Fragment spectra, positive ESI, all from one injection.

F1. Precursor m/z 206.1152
206.115 (13) [C10H17NNaO2+ (precursor)]
153.097 (2)
143.997 (19)
131.107 (3)
125.986 (19)
116.053 (2)
104.951 (2)
102.971 (7)
90.977 (5)
90.948 (5)
84.960 (53)
74.069 (2)
73.065 (100) [C4H9O+]
59.050 (8) [C3H7O+]
Interpretation: Composition C10H17NNaO2+; not identified further. This ion alone may not settle the call. Observed at 166 s.

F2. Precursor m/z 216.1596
199.152 (16)
199.133 (3) [C11H19O3+ (loss of NH3)]
198.149 (100) [C11H20NO2+ (loss of H2O)]
181.122 (3) [C11H17O2+ (loss of H2O + NH3)]
180.138 (17) [C11H18NO+ (loss of 2 H2O)]
176.972 (3)
170.154 (9) [C10H20NO+ (loss of CH2O2)]
163.112 (5) [C11H15O+ (loss of 2 H2O + NH3)]
153.147 (3)
153.127 (16) [C10H17O+ (loss of CH5NO2)]
152.143 (27) [C10H18N+ (loss of CH2O2 + H2O)]
145.101 (3)
135.117 (29) [C10H15+ (loss of CH7NO3)]
114.092 (3)
111.117 (3) [C8H15+]
111.081 (3) [C7H11O+]
109.102 (4) [C8H13+]
107.086 (6) [C8H11+]
97.065 (7) [C6H9O+]
95.086 (3) [C7H11+]
93.071 (6) [C7H9+]
90.977 (3)
85.065 (3) [C5H9O+]
81.071 (5) [C6H9+]
80.949 (11)
79.055 (3) [C6H7+]
69.071 (10) [C5H9+]
67.055 (3) [C5H7+]
Interpretation: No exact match. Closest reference: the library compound, CCCC(C)CC(CN)CC(=O)O ([M+H]+ 188.1645), shifted by +27.9949 (+CO). Ion C11H22NO3+, neutral C11H21NO3. Treat the relationship as a lead only. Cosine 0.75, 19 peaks. Observed at 193 s.

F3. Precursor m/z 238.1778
238.178 (35) [C12H25NNaO2+ (precursor)]
222.146 (9) [C11H21NNaO2+ (loss of CH4)]
202.029 (6)
182.975 (6)
181.057 (6)
179.107 (8)
163.112 (11)
145.101 (8)
137.096 (10) [C9H13O+]
124.151 (6)
124.084 (12)
123.081 (100) [C8H11O+]
121.102 (15) [C9H13+]
101.060 (15) [C5H9O2+]
90.977 (16)
89.060 (7)
83.022 (7)
80.949 (6)
64.978 (5)
61.955 (5)
59.050 (8) [C3H7O+]
50.992 (5)
Interpretation: Composition C12H25NNaO2+; not identified further. This ion alone may not settle the call. Observed at 216 s.

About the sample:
MS platform: Q Exactive
Study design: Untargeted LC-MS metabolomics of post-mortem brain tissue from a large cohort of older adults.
Sample: run type: blank
Dataset: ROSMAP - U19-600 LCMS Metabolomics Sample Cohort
Keywords: brain
